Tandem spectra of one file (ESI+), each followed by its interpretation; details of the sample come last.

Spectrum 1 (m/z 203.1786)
[145.0999,100] <C11H13+ loss of C4H10>;
[105.0689,60] <C8H9+ loss of C7H14>;
[133.1008,54] <C10H13+ loss of C5H10>;
[160.1224,49];
[161.1304,38] <C12H17+ loss of C3H6>;
[147.1149,38] <C11H15+ loss of C4H8>;
[119.0844,38] <C9H11+ loss of C6H12>;
[131.0833,20] <C10H11+ loss of C5H12>;
[159.1159,18] <C12H15+ loss of C3H8>;
[117.0691,18] <C9H9+ loss of C6H14>;
[91.0540,14] <C7H7+ loss of C8H16>;
[146.1032,14];
[107.0846,10] <C8H11+ loss of C7H12>;
[109.1010,9] <C8H13+ loss of C7H10>;
[130.0767,9];
[95.0859,9] <C7H11+ loss of C8H12>;
[121.0996,8] <C9H13+ loss of C6H10>;
[129.0700,7];
[93.0692,7] <C7H9+ loss of C8H14>;
[132.0911,7];
[148.1206,6];
[81.0704,5] <C6H9+ loss of C9H14>;
[106.0738,5];
[134.1048,5];
[79.0530,5] <C6H7+ loss of C9H16>;
[144.0914,5];
[203.1792,4] <precursor>;
[175.1471,4] <C13H19+ loss of C2H4>;
[128.0611,4];
[162.1340,4];
[118.0729,4];
[135.1156,3];
[67.0556,3];
[103.0528,3];
[95.0490,3];
[142.0760,2]
ID: Ion formula C15H23+; adduct and structure open. Confidence 1.00. RT 6.9 min.

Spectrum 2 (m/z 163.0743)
[103.0531,100] <C8H7+ loss of C2H4O2>;
[105.0690,99] <C8H9+ loss of C2H2O2>;
[135.0793,84] <C9H11O+ loss of CO>;
[120.0557,44];
[91.0538,38] <C7H7+ loss of C3H4O2>;
[79.0541,30] <C6H7+ loss of C4H4O2>;
[119.0483,14] <C8H7O+ loss of C2H4O>;
[105.0424,14];
[136.0826,11];
[104.0590,10];
[163.0739,10] <precursor>;
[148.0499,9];
[92.0592,9];
[106.0721,8];
[147.0431,8] <C9H7O2+ loss of CH4>;
[108.0560,6];
[107.0480,5] <C7H7O+ loss of C3H4O>;
[131.0495,5] <C9H7O+ loss of CH4O>;
[133.0630,4] <C9H9O+ loss of CH2O>;
[121.0596,4];
[115.0528,4];
[132.0547,4];
[95.0480,3];
[102.0465,3];
[133.0273,3];
[77.0386,3];
[78.0460,3];
[118.0417,3];
[92.0249,2];
[94.0419,2];
[109.0596,2];
[106.0483,2];
[149.0465,1];
[81.0342,1];
[93.0649,1];
[107.0820,1]
ID: Ion formula C10H11O2+; adduct and structure open. Confidence 1.00. RT 6.7 min.

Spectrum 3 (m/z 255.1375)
[121.0636,100] <C8H9O+ loss of C9H10O>;
[225.0896,62] <C15H13O2+ loss of C2H6>;
[147.0791,46] <C10H11O+ loss of C7H8O>;
[132.0553,44];
[240.1139,44];
[91.0529,38] <C7H7+ loss of C10H12O2>;
[115.0534,27] <C9H7+ loss of C8H12O2>;
[117.0686,21] <C9H9+ loss of C8H10O2>;
[131.0484,16] <C9H7O+ loss of C8H12O>;
[107.0485,15] <C7H7O+ loss of C10H12O>;
[255.1396,13];
[241.1174,12];
[208.0854,12];
[226.0953,12];
[197.0935,9] <C14H13O+ loss of C3H6O>;
[116.0598,9];
[119.0844,8] <C9H11+ loss of C8H8O2>;
[104.0613,8];
[103.0523,6] <C8H7+ loss of C9H12O2>;
[166.0787,6];
[92.0583,6];
[145.0654,5] <C10H9O+ loss of C7H10O>;
[182.0688,5];
[122.0683,5];
[128.0596,5];
[148.0833,5];
[135.0788,5] <C9H11O+ loss of C8H8O>;
[154.0760,4];
[165.0702,4] <C13H9+ loss of C4H10O2>;
[167.0808,4];
[211.0722,4] <C14H11O2+ loss of C3H8>;
[106.0400,4];
[227.1012,4];
[105.0666,4]
ID: Ion formula C17H19O2+; adduct and structure open. Confidence 1.00. RT 6.8 min.

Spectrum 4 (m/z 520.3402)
[184.0724,100];
[104.1062,21] <C5H14NO+>;
[520.3404,18] <precursor>;
[185.0753,8];
[124.9988,7] <C2H6O4P+>;
[86.0960,4] <C5H12N+>;
[502.3315,4];
[337.2722,3];
[258.1092,3];
[105.1091,1];
[503.3340,1]
ID: [M+H]+ of LPC 18:2, C26H50NO7P (rule-based lipid annotation). RT 6.8 min.

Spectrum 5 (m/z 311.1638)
[135.0430,100] <C8H7O2+ loss of C12H16O>;
[121.0636,84] <C8H9O+ loss of C12H14O2>;
[135.0800,67] <C9H11O+ loss of C11H12O2>;
[278.1286,40];
[264.1144,37];
[133.0622,33] <C9H9O+ loss of C11H14O2>;
[249.0909,26] <C17H13O2+ loss of C3H10O>;
[265.1207,18];
[159.0796,18] <C11H11O+ loss of C9H12O2>;
[151.0750,17] <C9H11O2+ loss of C11H12O>;
[137.0587,17] <C8H9O2+ loss of C12H14O>;
[175.1090,16] <C12H15O+ loss of C8H8O2>;
[293.1572,15];
[252.1110,14];
[147.0803,13] <C10H11O+ loss of C10H12O2>;
[136.0813,13];
[263.1064,13] <C18H15O2+ loss of C2H8O>;
[309.3001,12];
[163.0761,12];
[161.0951,11] <C11H13O+ loss of C9H10O2>;
[189.0898,11] <C12H13O2+ loss of C8H10O>;
[267.1372,11] <C18H19O2+ loss of C2H4O>;
[136.0461,10];
[250.0949,10];
[234.1028,9];
[146.0728,9];
[262.1364,8];
[185.0905,7];
[251.1093,7];
[279.1356,7] <C19H19O2+ loss of CH4O>;
[237.0935,7];
[122.0658,7];
[144.0570,7];
[175.0734,7] <C11H11O2+ loss of C9H12O>;
[91.0522,6] <C7H7+>;
[176.1161,6]
ID: Ion formula C20H23O3+; adduct and structure open. Confidence 0.99. RT 6.9 min.

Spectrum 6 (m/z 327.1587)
[175.1109,100] <C12H15O+ loss of C8H8O3>;
[135.0431,20] <C8H7O2+ loss of C12H16O2>;
[160.0875,18];
[176.1139,14];
[147.0789,7] <C10H11O+ loss of C10H12O3>;
[121.0651,7] <C8H9O+>;
[146.0716,6];
[135.0787,5] <C9H11O+ loss of C11H12O3>;
[133.0642,4] <C9H9O+ loss of C11H14O3>;
[163.0770,3];
[145.0619,3];
[105.0678,3];
[143.0849,3] <C11H11+ loss of C9H12O4>;
[136.0457,2];
[161.0917,2];
[128.0599,2];
[158.0725,2];
[159.0796,2];
[173.0962,2];
[119.0474,2] <C8H7O+>;
[145.1015,2] <C11H13+ loss of C9H10O4>;
[144.0924,1];
[148.0819,1];
[117.0686,1] <C9H9+>;
[119.0846,1] <C9H11+>;
[161.0556,1];
[107.0508,1]
ID: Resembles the [M+H]+ spectrum of 3-methoxy-4-[1-(3,4,5-trimethoxyphenyl)propan-2-yloxy]benzaldehyde (COc1cc(C=O)ccc1OC(C)Cc1cc(OC)c(OC)c(OC)c1, m/z 361.1646); the precursor differs by -H2O2. Ion C20H23O4+, neutral C20H22O4. The link is tentative. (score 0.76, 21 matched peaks). RT 6.6 min.

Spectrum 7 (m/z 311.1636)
[121.0637,100] <C8H9O+ loss of C12H14O2>;
[135.0434,62] <C8H7O2+ loss of C12H16O>;
[147.0784,38] <C10H11O+ loss of C10H12O2>;
[264.1146,36];
[137.0580,32] <C8H9O2+ loss of C12H14O>;
[175.1119,29] <C12H15O+ loss of C8H8O2>;
[158.0723,28];
[135.0776,27];
[173.0952,26] <C12H13O+ loss of C8H10O2>;
[278.1297,22];
[159.0779,17] <C11H11O+ loss of C9H12O2>;
[265.1196,14];
[185.0963,14] <C13H13O+ loss of C7H10O2>;
[122.0651,14];
[263.1063,12] <C18H15O2+ loss of C2H8O>;
[136.0463,11];
[161.0937,11] <C11H13O+ loss of C9H10O2>;
[251.1035,11] <C17H15O2+ loss of C3H8O>;
[293.1547,10] <C20H21O2+ loss of H2O>;
[249.0888,9] <C17H13O2+ loss of C3H10O>;
[107.0865,9] <C8H11+>;
[151.0375,8] <C8H7O3+ loss of C12H16>;
[91.0526,8] <C7H7+>;
[170.0692,7];
[238.0977,7];
[133.0649,7] <C9H9O+ loss of C11H14O2>;
[309.1443,7];
[145.0650,7] <C10H9O+ loss of C10H14O2>;
[237.0875,7] <C16H13O2+ loss of C4H10O>;
[281.1492,7] <C19H21O2+ loss of CH2O>;
[252.1151,7];
[250.0924,6];
[265.0804,6];
[233.1002,6];
[148.0850,5];
[266.1283,5]
ID: Best ion formula, uncertain: C20H23O3+. Confidence 0.80. RT 6.7 min.

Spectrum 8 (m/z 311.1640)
[121.0634,100] <C8H9O+ loss of C12H14O2>;
[135.0791,78] <C9H11O+ loss of C11H12O2>;
[135.0427,46] <C8H7O2+ loss of C12H16O>;
[278.1292,38];
[264.1123,35];
[133.0641,32] <C9H9O+ loss of C11H14O2>;
[175.1097,29] <C12H15O+ loss of C8H8O2>;
[263.1065,24] <C18H15O2+ loss of C2H8O>;
[249.0894,21] <C17H13O2+ loss of C3H10O>;
[147.0798,21] <C10H11O+ loss of C10H12O2>;
[293.1520,18] <C20H21O2+ loss of H2O>;
[159.0784,17] <C11H11O+ loss of C9H12O2>;
[105.0702,17] <C8H9+>;
[122.0662,14];
[137.0549,14];
[151.0739,13] <C9H11O2+ loss of C11H12O>;
[161.0961,13] <C11H13O+ loss of C9H10O2>;
[185.0932,13] <C13H13O+ loss of C7H10O2>;
[250.0989,12];
[158.0718,12];
[237.0907,11] <C16H13O2+ loss of C4H10O>;
[252.1093,10];
[173.0953,9] <C12H13O+ loss of C8H10O2>;
[267.1372,9] <C18H19O2+ loss of C2H4O>;
[279.1324,9];
[144.0541,9];
[265.1197,9] <C18H17O2+ loss of C2H6O>;
[146.0698,8];
[238.0981,8];
[251.1102,7];
[136.0811,7];
[221.0985,6];
[309.2947,6];
[145.0631,5] <C10H9O+ loss of C10H14O2>;
[91.0533,5] <C7H7+>;
[160.0891,5]
ID: Ion formula C20H23O3+; adduct and structure open. Confidence 0.99. RT 6.9 min.

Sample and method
Source given for the study: food metagenome
Mass spectrometer: maXis
Material: food and beverage
Method: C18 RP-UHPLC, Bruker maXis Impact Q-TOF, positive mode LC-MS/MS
Extract: ethanol
Study: Global Foodomics dataset 3500
Tags: food
